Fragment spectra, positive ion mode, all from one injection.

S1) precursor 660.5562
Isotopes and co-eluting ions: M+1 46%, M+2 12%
strong (>30%): 341.3046 [C21H41O3+]
medium (5-30%): 359.2585 [C23H35O3+] 285.2204 [C20H29O+] 267.2109 [C20H27+] 201.1634 [C15H21+] 159.1170 [C12H15+] 145.1009 [C11H13+] 133.1011 [C10H13+] 131.0852 [C10H11+] 119.0853 [C9H11+] 117.0699 [C9H9+] 109.1005 [C8H13+] 95.0853 [C7H11+] 81.0696 [C6H9+]
Assignment: Ion C41H74NO5+, likely [M+NH4]+ of C41H70O5; structure open. Class: Glycerolipids. (p = 1.00). Observed at 971 s. Collision energy 30.

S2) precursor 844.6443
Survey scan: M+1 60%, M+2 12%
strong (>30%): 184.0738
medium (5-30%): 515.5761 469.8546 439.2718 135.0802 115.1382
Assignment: Not annotated. Observed at 1023 s. Collision energy 30.

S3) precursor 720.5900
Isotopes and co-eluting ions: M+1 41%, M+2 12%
strong (>30%): 579.5706 [C38H75O3+ loss of C2H8NO4P] 85.1010 [C6H13+]
medium (5-30%): 580.5712 296.2946 [C19H38NO+] 99.1169 [C7H15+]
weak (<5%): 393.9465 340.9393 173.8325 162.0999
Assignment: Composition C40H83NO7P+; not identified further. Class: Glycerophospholipids. (p = 0.98). Observed at 1029 s. Collision energy 30.

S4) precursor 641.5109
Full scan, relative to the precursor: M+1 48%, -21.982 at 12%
strong (>30%): 641.5132 [precursor]
medium (5-30%): 234.9575 129.0543 [C6H9O3+] 111.0439 [C6H7O2+] 69.0338 [C4H5O+]
Assignment: Ion formula probably C39H70NaO5+. Observed at 961 s. Collision energy 30.

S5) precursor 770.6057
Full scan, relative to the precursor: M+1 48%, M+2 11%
strong (>30%): 629.5856 [C42H77O3+ loss of C2H8NO4P] 97.1010 [C7H13+] 88.1121 [C5H14N+] 83.0856 [C6H11+]
medium (5-30%): 630.5917 334.3114 321.3166 250.2512 149.1745 137.1323 [C10H17+] 111.1170 [C8H15+] 109.1011 [C8H13+] 95.0851 [C7H11+] 85.1010 [C6H13+]
Assignment: Composition C44H85NO7P+; not identified further. Class: Glycerophospholipids. (p = 0.97). Observed at 995 s. Collision energy 30.

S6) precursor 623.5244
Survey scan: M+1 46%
strong (>30%): 111.0439 [C6H7O2+]
medium (5-30%): 382.3318 284.9759 189.2185 187.0149 109.1013 [C8H13+] 108.8469 95.0855 [C7H11+] 83.0852 [C6H11+] 83.0494 [C5H7O+] 81.0701 [C6H9+] 71.0859 [C5H11+] 69.0703 [C5H9+]
Assignment: Ion C38H71O6+, likely [M+H]+ of C38H70O6; structure open. (p = 0.71). Observed at 952 s. Collision energy 30.
Possible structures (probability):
  CCCCCCCCCCCCCCCC(=O)OC1COC2C(OC(=O)CCCCCCCCCCCCCCC)COC12 as [M+H]+: 0.46
  CC(C)CCCCCCCCCCCCC(=O)OC(CO)C1OCC(O)C1OC(=O)CCCCCCCCCCCCC(C)C as [M+H-H2O]+: 0.10
  CCCCCCCCCCCCCCCC(=O)OC(CO)C1OCC(O)C1OC(=O)CCCCCCCCCCCCCCC as [M+H-H2O]+: 0.08
  other: 0.36

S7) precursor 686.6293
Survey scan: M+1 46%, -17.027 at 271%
strong (>30%): 173.0805 [C8H13O4+] 113.0596 [C6H9O2+]
medium (5-30%): 456.8233 173.9472 97.1008 [C7H13+] 95.0491 [C6H7O+] 85.0647 [C5H9O+] 83.0491 [C5H7O+]
Assignment: Ion formula probably C41H84NO6+. This ion alone may not settle the call. (p = 0.81). Observed at 966 s. Collision energy 30.

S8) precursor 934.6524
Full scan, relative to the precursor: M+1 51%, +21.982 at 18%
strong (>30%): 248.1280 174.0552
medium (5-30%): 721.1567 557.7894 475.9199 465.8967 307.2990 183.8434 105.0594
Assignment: No confident match or formula. Observed at 947 s. Collision energy 30.

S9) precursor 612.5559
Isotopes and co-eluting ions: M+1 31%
strong (>30%): 577.5201 353.3053 [C22H41O3+] 339.2893 [C21H39O3+] 327.2888 [C20H39O3+] 325.2745 313.2736 [C19H37O3+] 299.2561 109.1019 [C8H13+] 88.1118
medium (5-30%): 434.0581 99.9192 66.0039
Assignment: Composition C37H74NO5+; not identified further. Class: Glycerolipids. (p = 1.00). Observed at 1022 s. Collision energy 30.

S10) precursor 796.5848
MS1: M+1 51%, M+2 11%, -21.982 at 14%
strong (>30%): 655.5656 [C43H75O4+ loss of C2H8NO4P]
medium (5-30%): 656.5712 330.2806 95.0853 [C7H11+]
weak (<5%): 655.4233 369.3384 184.0756 133.1017 119.0855 [C9H11+] 109.1012 [C8H13+] 105.0697 97.1010 91.0542 85.1012 [C6H13+]
Assignment: Level 3: PE 40:4 | C45H82NO8P | [M+H]+. Only the total of carbons and double bonds is known. Observed at 937 s. Collision energy 30.

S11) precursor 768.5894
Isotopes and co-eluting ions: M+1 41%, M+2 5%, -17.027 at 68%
strong (>30%): 628.5681 627.5694 [C42H75O3+ loss of C2H8NO4P] 111.1170 [C8H15+] 97.1012 [C7H13+] 83.0854 [C6H11+]
medium (5-30%): 514.8612 427.8204 406.6653 164.0082 109.1010 [C8H13+] 95.0853 [C7H11+]
Assignment: Composition C44H83NO7P+; not identified further. Class: Glycerophospholipids. (p = 0.94). Observed at 935 s. Collision energy 30.

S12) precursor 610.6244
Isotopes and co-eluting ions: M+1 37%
strong (>30%): 565.5653 [C36H73N2O2+ loss of C2H7N] 327.3367 [C20H43N2O+] 310.3107 [C20H40NO+] 309.3256 [C20H41N2+] 299.3046 [C18H39N2O+] 282.2794 [C18H36NO+] 281.2942 [C18H37N2+]
medium (5-30%): 250.2552 180.7897 134.8273
Assignment: Best formula C38H79N3O2 as [M+H]+; not identified further. Observed at 1003 s. Collision energy 30.

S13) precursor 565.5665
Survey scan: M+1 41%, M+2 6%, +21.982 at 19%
strong (>30%): 327.3368 [C20H43N2O+] 310.3103 [C20H40NO+] 309.3260 [C20H41N2+] 299.3051 [C18H39N2O+] 282.2787 [C18H36NO+] 281.2948 [C18H37N2+]
medium (5-30%): 565.5669 [precursor]
weak (<5%): 328.3385 311.3148 310.2748 303.2035 299.3451 283.2805 88.1120 [C5H14N+]
Assignment: Composition C36H73N2O2+; not identified further. Class: Fatty Acyls. (p = 1.00) Co-elutes with S12, which gives this ion as a fragment: possibly formed in the source. Observed at 1003 s. Collision energy 30.

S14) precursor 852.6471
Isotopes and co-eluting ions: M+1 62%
strong (>30%): 184.0732 [C5H15NO4P+]
weak (<5%): 852.6562 [precursor] 184.0514
Assignment: Composition C49H91NO8P+; not identified further. Class: Glycerophospholipids. (p = 0.98). Observed at 943 s. Collision energy 30.

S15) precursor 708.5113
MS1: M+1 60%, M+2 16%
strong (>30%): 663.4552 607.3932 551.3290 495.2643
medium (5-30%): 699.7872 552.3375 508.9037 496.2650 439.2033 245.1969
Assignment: No confident match or formula. Observed at 1019 s. Collision energy 30.

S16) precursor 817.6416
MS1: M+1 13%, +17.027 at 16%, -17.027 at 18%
strong (>30%): 184.0732 [C5H15NO4P+]
medium (5-30%): 186.0777 185.0767
weak (<5%): 124.9997 86.0962
Assignment: Composition C45H90N2O8P+; not identified further. This ion alone may not settle the call. (p = 0.96). Observed at 953 s. Collision energy 30.

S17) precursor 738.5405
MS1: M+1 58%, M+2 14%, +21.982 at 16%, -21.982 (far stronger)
strong (>30%): 695.4988 [C38H73NaO7P+ loss of C2H5N] 597.5212 [C38H70NaO3+ loss of C2H8NO4P] 164.0083 [C2H8NNaO4P+] 120.9662
medium (5-30%): 738.5433 [precursor] 595.5949 575.5427 441.2362 [C21H39NaO6P+] 293.2834 [C20H37O+] 145.9975 [C2H6NNaO3P+] 133.0601 109.1012 [C8H13+] 97.0647 [C6H9O+] 95.0852 [C7H11+]
Assignment: Ion C40H78NNaO7P+, likely [M+Na]+ of C40H78NO7P; structure open. Class: Glycerophospholipids. (p = 0.95). Observed at 951 s. Collision energy 30.

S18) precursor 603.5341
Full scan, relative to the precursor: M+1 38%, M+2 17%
strong (>30%): 603.5332 [precursor] 97.1010 [C7H13+] 95.0855 [C7H11+] 83.0856 [C6H11+] 81.0696 [C6H9+] 69.0700 [C5H9+]
medium (5-30%): 321.3121 265.2551 135.1167 [C10H15+] 123.1170 [C9H15+] 121.1012 [C9H13+] 109.1011 [C8H13+] 97.0648 [C6H9O+] 67.0545 [C5H7+]
Assignment: Composition C39H71O4+; not identified further. Class: Glycerolipids. (p = 1.00). Observed at 1029 s. Collision energy 30.

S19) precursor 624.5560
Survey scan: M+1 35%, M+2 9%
strong (>30%): 606.5833 589.5192 [C38H69O4+ loss of H2O + NH3] 339.2903 325.2732 [C20H37O3+] 286.2737 [C17H36NO2+] 268.2637 [C17H34NO+] 250.2525 [C17H32N+]
medium (5-30%): 588.5721 353.3062 251.2372 [C17H31O+] 109.1012 [C8H13+] 95.0854 [C7H11+] 88.1121 81.0694 [C6H9+]
Assignment: Composition C38H74NO5+; not identified further. Class: Glycerolipids. (p = 1.00). Observed at 1003 s. Collision energy 30.

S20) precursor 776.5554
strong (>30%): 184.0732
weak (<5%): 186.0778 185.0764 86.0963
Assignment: Composition C43H80NNaO7P+; not identified further. Class: Glycerophospholipids. This ion alone may not settle the call. (p = 0.97). Observed at 953 s. Collision energy 30.

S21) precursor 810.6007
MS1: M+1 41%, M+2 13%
strong (>30%): 669.5817 [C44H77O4+ loss of C2H8NO4P]
medium (5-30%): 670.5997 309.6860 222.2049 133.1027 109.1014 [C8H13+] 95.0854 [C7H11+]
Assignment: PE 41:4, C46H84NO8P, [M+H]+; phosphatidylethanolamine by its class-specific fragments. Sum composition; the individual chains are not resolved. Observed at 983 s. Collision energy 30.

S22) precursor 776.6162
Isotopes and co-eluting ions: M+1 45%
strong (>30%): 184.0731 [C5H15NO4P+]
medium (5-30%): 185.0764
weak (<5%): 186.0778 86.0963
Assignment: Level 3: PC 35:0 | C43H86NO8P | [M+H]+. Observed at 954 s. Collision energy 30.

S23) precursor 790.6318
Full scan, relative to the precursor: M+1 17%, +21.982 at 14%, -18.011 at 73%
strong (>30%): 184.0730 [C5H15NO4P+]
medium (5-30%): 185.0758
weak (<5%): 767.1331 187.1530 88.0664 86.0360
Assignment: [M+H]+ of PC 36:0, C44H88NO8P (rule-based lipid annotation). Observed at 1019 s. Collision energy 30.

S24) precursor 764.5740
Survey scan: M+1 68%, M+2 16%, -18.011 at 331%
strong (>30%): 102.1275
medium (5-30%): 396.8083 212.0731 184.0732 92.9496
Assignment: Unassigned. Observed at 930 s. Collision energy 30.

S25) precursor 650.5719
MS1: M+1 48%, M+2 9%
strong (>30%): 615.5383 353.3048 [C22H41O3+] 337.2739 [C21H37O3+]
medium (5-30%): 263.2359 [C18H31O+] 145.1456 137.1333 123.1164 [C9H15+] 121.1002 [C9H13+] 109.1015 [C8H13+] 95.0855 [C7H11+] 83.0851 [C6H11+] 81.0699 [C6H9+] 69.0698 [C5H9+]
Assignment: Ion C40H76NO5+, likely [M+NH4]+ of C40H72O5; structure open. Class: Glycerolipids. (p = 0.99). Observed at 1017 s. Collision energy 30.

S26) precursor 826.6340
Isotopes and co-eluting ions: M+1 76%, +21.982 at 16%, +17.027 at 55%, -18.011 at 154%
strong (>30%): 578.8614 334.7310 248.0992 184.0731 [C5H15NO4P+] 115.9288
Assignment: Precursor ion composition C47H89NO8P+; no structure assigned. Observed at 1029 s. Collision energy 30.

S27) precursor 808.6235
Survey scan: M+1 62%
strong (>30%): 300.1593 [C18H22NO3+] 258.1132 194.0825 184.0735 [C5H15NO4P+] 176.7856 149.1335 121.1009 [C9H13+] 119.0853 [C9H11+] 107.0855 [C8H11+] 95.0854 [C7H11+] 93.0699 [C7H9+] 88.1119 [C5H14N+] 86.9548
Assignment: Precursor ion composition C47H87NO7P+; no structure assigned. Observed at 1029 s. Collision energy 30.

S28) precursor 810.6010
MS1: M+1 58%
strong (>30%): 751.5862 [C44H82NO6P+•] 669.5820 [C44H77O4+ loss of C2H8NO4P] 627.5872 626.5851 [C42H76NO2+ loss of C4H9O6P] 383.3527 146.9819
medium (5-30%): 507.5580 476.0809 198.8434 95.0852 [C7H11+]
Assignment: Ion C46H85NO8P+, likely [M+H]+ of C46H84NO8P; structure open. Class: Glycerophospholipids. (p = 0.95). Observed at 1004 s. Collision energy 30.

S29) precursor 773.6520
strong (>30%): 632.5693 184.0732 [C5H15NO4P+]
medium (5-30%): 633.5729 631.5625 95.0854 [C7H11+]
weak (<5%): 279.2678 135.1168 123.1168 121.1009 109.1013 97.1008 [C7H13+] 86.0962 83.0854 81.0696
Assignment: [M+H]+ of SM 39:1;O2, C44H89N2O6P. (p = 0.94). Observed at 981 s. Collision energy 30.

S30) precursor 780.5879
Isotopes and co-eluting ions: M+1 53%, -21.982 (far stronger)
strong (>30%): 780.5851 [precursor] 737.5456 [C41H79NaO7P+ loss of C2H5N] 639.5697 617.5877 164.0084 [C2H8NNaO4P+] 120.9658 118.1226 [C6H16NO+]
medium (5-30%): 738.5430 223.9753 191.1022 85.1012 [C6H13+] 83.0855 [C6H11+]
Assignment: Composition C43H84NNaO7P+; not identified further. This ion alone may not settle the call. (p = 0.95). Observed at 1020 s. Collision energy 30.

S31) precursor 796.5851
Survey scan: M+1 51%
strong (>30%): 737.5643 655.5658 [C43H75O4+ loss of C2H8NO4P] 613.5727 612.5673 369.3364 [C23H45O3+]
medium (5-30%): 736.5632 [C43H79NO6P+ loss of C2H4O2] 613.6880 203.1803 146.9823 109.1012 [C8H13+] 97.1009 [C7H13+] 95.0855 [C7H11+] 86.0964 [C5H12N+] 85.1013 [C6H13+]
Assignment: Composition C45H83NO8P+; not identified further. Class: Glycerophospholipids. (p = 0.99). Observed at 962 s. Collision energy 30.

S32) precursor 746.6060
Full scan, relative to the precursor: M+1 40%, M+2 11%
strong (>30%): 591.5707 [C39H75O3+ loss of C3H10NO4P] 85.1010 [C6H13+]
medium (5-30%): 592.5787 265.2529 [C18H33O+] 133.0864 113.1324 [C8H17+] 99.1169 [C7H15+] 89.0598
weak (<5%): 726.5836 184.0741 127.1483 108.8950 97.1012 83.0859
Assignment: Ion formula probably C42H85NO7P+. (p = 0.55). Observed at 1004 s. Collision energy 30.

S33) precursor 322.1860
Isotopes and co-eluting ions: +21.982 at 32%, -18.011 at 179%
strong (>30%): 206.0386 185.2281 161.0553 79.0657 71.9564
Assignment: Unassigned. Observed at 968 s. Collision energy 30.

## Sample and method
Organism or sample type: Caenorhabditis elegans
Acquired on: Thermo Orbitrap ID-X Tribrid
Sample: material: whole worms (day 1 adults); medium: NGM plates with OP50, 51 mM NaCl; genotype: osm-8(dr170) mutant; method: positive mode lipidomics, C18; time: day 1 adult; chromatography: Reversed phase; Thermo Accucore Vanquish C18+ UHPLC (100 x 2.1mm, 1.5um)
Data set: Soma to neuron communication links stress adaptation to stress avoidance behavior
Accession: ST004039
